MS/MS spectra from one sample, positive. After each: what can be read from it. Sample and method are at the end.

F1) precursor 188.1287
83.0851	2
97.1008	11	C7H13+
107.0860	8	C8H11+
124.1114	6	C8H14N+
125.0969	16	C8H13O+
126.1011	4
135.0801	6	C9H11O+
142.1228	12	C8H16NO+
152.1073	10	C9H14NO+
153.0924	10
170.1179	100	C9H16NO2+
171.1214	13
188.1300	8	C9H18NO3+ precursor
Interpretation: Likely formula C9H17NO3 ([M+H]+, ion C9H18NO3+). Confidence 0.96. Eluted at 137 s.
Chance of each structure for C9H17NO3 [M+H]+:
9-amino-9-oxononanoic acid, NC(=O)CCCCCCCC(=O)O, p=0.44
8-amino-7-oxononanoic acid, CC(N)C(=O)CCCCCC(=O)O, p=0.07
8-amino-2-methyl-8-oxooctanoic acid, CC(CCCCCC(N)=O)C(=O)O, p=0.05
other, p=0.44

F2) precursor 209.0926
84.9589	3
88.0385	3	C3H6NO2+
94.0651	52	C6H8N+
95.0688	10
99.0078	6	C4H3O3+
104.0447	3
117.0595	3
118.0659	15	C8H8N+
120.0440	12	C7H6NO+
132.0447	6	C8H6NO+
136.0762	29	C8H10NO+
137.0782	3
145.0201	3
146.0603	49	C9H8NO+
150.0523	8
151.0575	3
163.0884	9
174.0548	16	C10H8NO2+
191.0829	5
192.0653	100	C10H10NO3+
193.0707	8
209.0915	42	C10H13N2O3+ precursor
Interpretation: Formula C10H12N2O3, ion [M+H]+. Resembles Kynurenine (OC(=O)C(N)CC(=O)c1ccccc1N) but not peak for peak; possibly an isomer. Eluted at 54 s.

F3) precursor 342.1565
83.0605	2	C4H7N2+
110.0714	62	C5H8N3+
111.0743	4
124.0912	2
130.0682	2
138.0662	8	C6H8N3O+
146.0562	2
151.0635	2
156.0758	4	C6H10N3O2+
159.0932	3
169.0804	2
185.1262	1
195.0889	5
205.0970	7	C11H13N2O2+
215.0469	1
296.0741	2
296.1515	6	C16H18N5O+
297.1546	2
324.1469	13	C17H18N5O2+
325.1517	4
342.1579	100	C17H20N5O3+ precursor
Interpretation: [M+H]+ of C17H19N5O3. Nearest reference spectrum His Trp from METLIN, NC(Cc1c[nH]cn1)C(=O)NC(Cc1c[nH]c2ccccc12)C(=O)O; the fit is partial, so an isomer is as likely. Eluted at 88 s.

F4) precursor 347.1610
186.1139	3
199.1230	2	C13H15N2+
200.1105	2
213.1020	2	C13H13N2O+
214.1113	3
227.0856	1
227.1193	11
228.1022	4	C14H14NO2+
228.1218	2
229.1001	2
245.1276	3	C14H17N2O2+
255.1130	9	C15H15N2O2+
256.1022	2
273.1233	34	C15H17N2O3+
274.1109	8	C18H14N2O+•
287.1395	5	C16H19N2O3+
288.1441	2
315.1346	24	C17H19N2O4+
316.1426	5	C17H20N2O4+•
329.1490	5	C18H21N2O4+
330.1555	2
347.1614	100	C18H23N2O5+ precursor
Interpretation: Ion formula C18H23N2O5+; adduct and structure open. Confidence 0.99. Eluted at 140 s.

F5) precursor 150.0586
87.0263	2
102.0547	10	C4H8NO2+
104.0529	48	C4H10NS+
105.0552	2
106.0504	2
133.0320	55	C5H9O2S+
134.0364	3
150.0584	100	C5H12NO2S+ precursor
Interpretation: Methionine, CSCCC(N)C(=O)O; C5H11NO2S, [M+H]+. No standard was run. Confidence 0.91. Eluted at 21 s.
Chance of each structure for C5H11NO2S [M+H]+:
Methionine, CSCCC(N)C(=O)O, p=0.91
other, p=0.09

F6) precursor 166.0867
84.9597	6
93.0675	3
103.0587	3
119.8796	2
120.0810	100	C8H10N+
121.0856	10
128.9918	2
131.0467	3
143.0029	3
149.0630	5
166.0872	52	C9H12NO2+ precursor
Interpretation: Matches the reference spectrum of Phenylalanine. Formula C9H11NO2, ion [M+H]+, structure NC(Cc1ccccc1)C(=O)O. Regioisomers cannot be ruled out by MS2. Eluted at 93 s.

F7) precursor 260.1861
83.0614	3
85.0278	25	C4H5O2+
85.0651	2	C5H9O+
86.1066	2
96.0905	2
99.0812	2	C6H11O+
102.9626	2
117.0913	2	C6H13O2+
138.8982	2
147.0324	2
159.9674	5
176.8592	2
187.1271	3
192.0666	2
199.0738	2
201.1080	7
202.1092	2
203.8239	2
214.1369	4
218.0029	2
243.1052	3
260.1858	100	C13H26NO4+ precursor
Interpretation: Ion formula C13H26NO4+; adduct and structure open. Confidence 0.96. Eluted at 151 s.

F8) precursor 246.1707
85.0285	60	C4H5O2+
85.0647	3	C5H9O+
86.0304	3
130.0664	3
132.0212	3
142.0694	3
143.0131	4
144.1039	5
168.0159	3
169.0861	5	C9H13O3+
171.0676	3
173.0695	3
185.0180	4
185.0715	3
187.0609	5
187.0958	8	C9H15O4+
188.0685	4
188.0850	3
221.0721	3
224.9930	3
242.7468	4
246.1714	100	C12H24NO4+ precursor
Interpretation: Ion formula C12H24NO4+; adduct and structure open. Confidence 0.98. Eluted at 115 s.

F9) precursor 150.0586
85.0276	2
102.0549	13	C4H8NO2+
104.0529	67	C4H10NS+
104.9927	2
106.0509	2
133.0321	60	C5H9O2S+
150.0589	100	C5H12NO2S+ precursor
Interpretation: Methionine, CSCCC(N)C(=O)O; C5H11NO2S, [M+H]+. No standard was run. Confidence 0.91. Eluted at 22 s.
Chance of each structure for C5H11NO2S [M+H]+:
Methionine, CSCCC(N)C(=O)O, p=0.91
other, p=0.09

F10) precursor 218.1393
85.0285	100	C4H5O2+
128.0705	6	C6H10NO2+
129.0727	7
135.9652	6
141.0327	6
157.0778	9
158.9716	7
159.0685	22
162.0573	6
165.1140	8
169.0847	9
174.9729	8
176.9782	6
177.9801	6
183.9819	9
186.9967	7
190.0414	6
193.0006	9
195.0468	9
202.1273	7
213.9711	8
218.1391	99	C10H20NO4+ precursor
Interpretation: Ion formula C10H20NO4+; adduct and structure open. Confidence 0.97. Eluted at 43 s.

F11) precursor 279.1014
84.0435	27	C4H6NO+
85.0493	3
102.0520	3
104.0525	37	C4H10NS+
105.0578	2
117.0700	2
122.0600	4	C7H8NO+
130.0493	12	C5H8NO3+ (*C(=O)CCC(N)C(=O)O)
133.0325	32	C5H9O2S+ (*C(CCSC)C(=O)O)
134.0352	3
149.0231	2
150.0147	2
150.0591	100	C5H12NO2S+ (*NC(CCSC)C(=O)O)
151.0609	6
152.0538	4
164.9919	2
168.0664	12	C8H10NO3+
216.0702	9
218.0316	2
261.0908	4	C10H17N2O4S+
262.0720	7
279.1014	79	C10H19N2O5S+ precursor
Interpretation: Level 2: gamma-Glutamylmethionine | C10H18N2O5S | [M+H]+ | CSCCC(NC(=O)CCC(N)C(=O)O)C(=O)O Regioisomers cannot be ruled out by MS2. Eluted at 72 s.

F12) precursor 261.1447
84.0446	21	C4H6NO+
86.0591	3	C4H8NO+
86.0967	55	C5H12N+
87.1002	6
130.0509	14
132.1024	88	C6H14NO2+
133.1049	5
142.0487	5
152.1060	2
169.0847	4
170.1170	2	C9H16NO2+
198.1148	13
243.1310	5
244.1188	25	C11H18NO5+
261.1442	100	C11H21N2O5+ precursor
Interpretation: C11H20N2O5, seen as [M+H]+. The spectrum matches gamma-Glutamylleucine, CC(C)CC(N=C(O)CCC(N)C(=O)O)C(=O)O (MSI level 2). Isomers are not excluded. Eluted at 103 s.

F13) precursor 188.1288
83.9545	5
97.1023	6
98.1047	6
107.0871	18
124.1125	12	C8H14N+
125.0061	6
125.9666	5
127.0044	5
127.0998	7
135.0796	9	C9H11O+
137.0981	5
142.1247	12
144.0428	6
151.9983	5
152.1124	9
153.0945	6
163.9428	13
170.1184	100	C9H16NO2+
171.1006	11	C9H15O3+
184.0843	5
185.0900	7
185.9573	5
Interpretation: Likely formula C9H17NO3 ([M+H]+, ion C9H18NO3+). Confidence 0.93. Eluted at 139 s.
Chance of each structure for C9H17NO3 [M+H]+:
8-amino-7-oxononanoic acid, CC(N)C(=O)CCCCCC(=O)O, p=0.33
9-amino-9-oxononanoic acid, NC(=O)CCCCCCCC(=O)O, p=0.08
9-amino-8-oxononanoic acid, NCC(=O)CCCCCCC(=O)O, p=0.03
other, p=0.56

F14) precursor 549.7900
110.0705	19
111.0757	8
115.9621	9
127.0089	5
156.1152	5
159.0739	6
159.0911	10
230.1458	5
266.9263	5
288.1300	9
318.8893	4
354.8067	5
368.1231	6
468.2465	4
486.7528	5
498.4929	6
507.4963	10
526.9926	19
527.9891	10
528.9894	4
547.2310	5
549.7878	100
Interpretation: No annotation. Eluted at 141 s.

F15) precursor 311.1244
84.0439	36	C4H6NO+
119.0498	16	C8H7O+
120.0821	11
123.0448	28	C7H7O2+
130.0415	12
136.0762	46	C8H10NO+
137.0577	10
137.0822	13
147.0459	9
165.0549	60	C9H9O3+
182.0814	62	C9H12NO3+
183.0853	8
189.0101	8
190.9989	12
193.0819	10
247.1103	9
248.0925	17	C13H14NO4+
265.1324	8
268.1585	9
294.0981	23	C14H16NO6+
309.2160	9
311.1215	100	C14H19N2O6+ precursor
Interpretation: Formula C14H18N2O6, ion [M+H]+. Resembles Glutamyltyrosine (NC(CCC(=O)NC(Cc1ccc(O)cc1)C(=O)O)C(=O)O) but not peak for peak; possibly an isomer. Eluted at 72 s.

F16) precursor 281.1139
83.0865	10	C6H11+
119.0176	6
120.0811	100	C8H10N+
131.0453	5	C4H7N2O3+
135.0910	6	C8H11N2+
146.0601	5	C9H8NO+
151.0686	6
153.0541	11	C8H9O3+
162.0563	6
166.0878	51
167.1478	5
182.0824	6
185.1045	5
189.1007	5
218.0801	5
221.0323	5
224.0834	6
235.1080	48	C12H15N2O3+
236.0682	6
245.0955	5
279.1258	5
281.1136	49	C13H17N2O5+ precursor
Interpretation: Likely formula C13H16N2O5 ([M+H]+, ion C13H17N2O5+). Class: Carboxylic acids and derivatives. Confidence 0.94. Eluted at 106 s.
Chance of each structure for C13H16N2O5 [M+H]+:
Asp-Phe, NC(CC(=O)O)C(=O)NC(Cc1ccccc1)C(=O)O, p=0.22
beta-aspartyl-phenylalanine, NC(CC(=O)NC(Cc1ccccc1)C(=O)O)C(=O)O, p=0.13
H-phe-asp-oh, NC(Cc1ccccc1)C(=O)NC(CC(=O)O)C(=O)O, p=0.12
other, p=0.53

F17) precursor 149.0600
77.0401	16
84.9607	23
93.0695	9	C7H9+
99.9482	5
103.0547	100	C8H7+
104.0598	5
106.9564	4
107.0482	31	C7H7O+
120.0786	12
121.0649	7	C8H9O+
130.0499	12
130.9989	7
131.0499	34	C9H7O+
149.0604	26	C9H9O2+ precursor
Interpretation: Likely formula C9H8O2 ([M+H]+, ion C9H9O2+). Confidence 0.93. Eluted at 59 s.

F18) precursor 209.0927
84.9618	3
94.0648	44	C6H8N+ (*c1ccccc1N)
95.0673	5
99.0072	4	C4H3O3+
104.0487	3	C7H6N+
118.0646	13	C8H8N+
120.0431	18
126.9988	2
128.0485	2
132.0459	6
136.0468	2
136.0769	44
146.0604	39	C9H8NO+
150.0546	11	C8H8NO2+
163.0901	14
164.0715	4	C9H10NO2+
174.0534	14
175.0553	3
192.0662	100	C10H10NO3+
193.0722	10
194.0664	2
209.0913	47	C10H13N2O3+ precursor
Interpretation: Putatively Kynurenine (C10H12N2O3, [M+H]+): Nc1ccccc1C(=O)CC(N)C(=O)O A positional isomer or stereoisomer could give the same spectrum. Eluted at 52 s.

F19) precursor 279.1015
84.0443	12	C4H6NO+
102.0547	3	C4H8NO2+ (*CCC(N)C(=O)O)
104.0530	17	C4H10NS+
130.0475	5
133.0323	24	C5H9O2S+ (*C(CCSC)C(=O)O)
150.0588	100	C5H12NO2S+ (*NC(CCSC)C(=O)O)
151.0623	5
168.0669	3
170.0650	2
216.0712	8
262.0750	12	C10H16NO5S+
279.1017	65	C10H19N2O5S+ precursor
Interpretation: [M+H]+ of gamma-Glutamylmethionine (C10H18N2O5S); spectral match. CSCCC(NC(=O)CCC(N)C(=O)O)C(=O)O. Eluted at 45 s.

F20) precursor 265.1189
84.0448	10	C4H6NO+
85.0292	2
91.0542	9	C7H7+ benzyl/tropylium
101.0707	3	C4H9N2O+
129.0655	7	C5H9N2O2+
130.0503	100	C5H8NO3+ (*C(CCC(N)=O)C(=O)O)
131.0525	5
136.0756	16	C8H10NO+ (*NC(=O)Cc1ccccc1)
147.0763	10	C5H11N2O3+ (*NC(CCC(N)=O)C(=O)O)
207.0674	3
219.1142	3
241.0739	2
247.1077	7	C13H15N2O3+
248.0945	5
265.1184	23	C13H17N2O4+ precursor
Interpretation: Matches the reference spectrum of Phenylacetylglutamine. Formula C13H16N2O4, ion [M+H]+, structure NC(=O)CCC(NC(=O)Cc1ccccc1)C(=O)O. Eluted at 118 s.

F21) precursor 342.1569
83.0625	4
110.0715	71	C5H8N3+
120.0782	8
138.0674	9	C8H10O2+•
156.0800	14	C11H10N+
159.0870	6	C5H11N4O2+
167.0846	5	C13H11+
173.1339	4
178.0617	3	C8H8N3O2+
188.0562	3	C8H6N5O+
195.0921	8	C13H11N2+
196.9811	5
205.1001	5
258.1705	5	C14H20N5+
278.1411	4	C16H16N5+
296.1617	6
301.0873	4
302.0230	4
324.0976	4
324.1517	6
340.2269	4
342.1571	100	C17H20N5O3+ precursor
Interpretation: Ion formula C17H20N5O3+; adduct and structure open. Class: Carboxylic acids and derivatives. Confidence 0.98. Eluted at 85 s.

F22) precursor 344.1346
120.0829	55
123.0411	12
136.0778	12
137.0778	12
147.0440	17	C9H7O2+
165.0545	49	C9H9O3+
166.0562	14
166.0859	99	C9H12NO2+
178.0637	9
182.0808	100	C9H12NO3+
183.0839	20
186.0160	10
224.0912	75	C11H14NO4+
225.0970	15
280.1239	12
290.9742	13
301.9350	11
326.1241	55	C15H20NO7+
327.1360	13
342.2002	12
342.2550	11
344.1343	73	C15H22NO8+ precursor
Interpretation: Ion formula C15H22NO8+; adduct and structure open. Confidence 0.95. Eluted at 63 s.

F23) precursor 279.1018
84.0449	10	C4H6NO+
102.0555	2	C4H8NO2+ (*CCC(N)C(=O)O)
104.0536	20	C4H10NS+
130.0500	7	C5H8NO3+ (*C(=O)CCC(N)C(=O)O)
133.0314	28	C5H9O2S+ (*C(CCSC)C(=O)O)
150.0588	100	C5H12NO2S+ (*NC(CCSC)C(=O)O)
151.0617	6
152.0561	2
168.0668	4
216.0683	8	C9H14NO3S+
262.0753	9	C10H16NO5S+
279.1021	79	C10H19N2O5S+ precursor
Interpretation: Neutral formula C10H18N2O5S ([M+H]+); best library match gamma-Glutamylmethionine, SMILES CSCCC(NC(=O)CCC(N)C(=O)O)C(=O)O. Isomers are not excluded. Eluted at 46 s.

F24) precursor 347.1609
157.0691	3
183.0897	6
186.1180	5
199.1248	8
200.1255	5
213.1038	4
227.1188	22	C14H15N2O+
228.1013	9	C14H14NO2+
245.1294	4	C14H17N2O2+
252.9994	3
255.1102	17	C12H17NO5+•
256.1110	5
270.1222	7
273.1238	81	C15H17N2O3+
274.1082	20	C15H16NO4+
287.1412	7
289.1124	3
315.1356	48
316.1375	9
329.1506	11	C18H21N2O4+
345.2083	5
347.1615	100	C18H23N2O5+ precursor
Interpretation: Ion formula C18H23N2O5+; adduct and structure open. Confidence 0.99. Eluted at 154 s.

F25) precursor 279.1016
84.0444	10	C4H6NO+
102.0550	4	C4H8NO2+ (*CCC(N)C(=O)O)
104.0531	25	C4H10NS+
106.0492	3
130.0491	11	C5H8NO3+ (*C(=O)CCC(N)C(=O)O)
133.0319	23	C5H9O2S+ (*C(CCSC)C(=O)O)
135.0266	2
150.0585	100	C5H12NO2S+ (*NC(CCSC)C(=O)O)
151.0603	5
152.0555	3
168.0634	5
216.0688	8	C9H14NO3S+
262.0725	10
279.1019	92	C10H19N2O5S+ precursor
Interpretation: C10H18N2O5S, seen as [M+H]+. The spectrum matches gamma-Glutamylmethionine, CSCCC(NC(=O)CCC(N)C(=O)O)C(=O)O (MSI level 2). No standard was run, so an isomer is possible. Eluted at 71 s.

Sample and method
Sample origin: Homo sapiens
Acquired on: maXis 4G
Preparation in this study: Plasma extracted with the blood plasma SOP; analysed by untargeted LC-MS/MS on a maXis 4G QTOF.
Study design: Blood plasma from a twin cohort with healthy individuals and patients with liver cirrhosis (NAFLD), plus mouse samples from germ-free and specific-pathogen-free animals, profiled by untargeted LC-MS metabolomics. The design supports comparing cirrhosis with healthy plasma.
Clinical group: healthy
Material: blood plasma
Title: Nobel twin study blood plasma
Tags: blood, serum, twins, NAFLD, Cirrhosis
MassIVE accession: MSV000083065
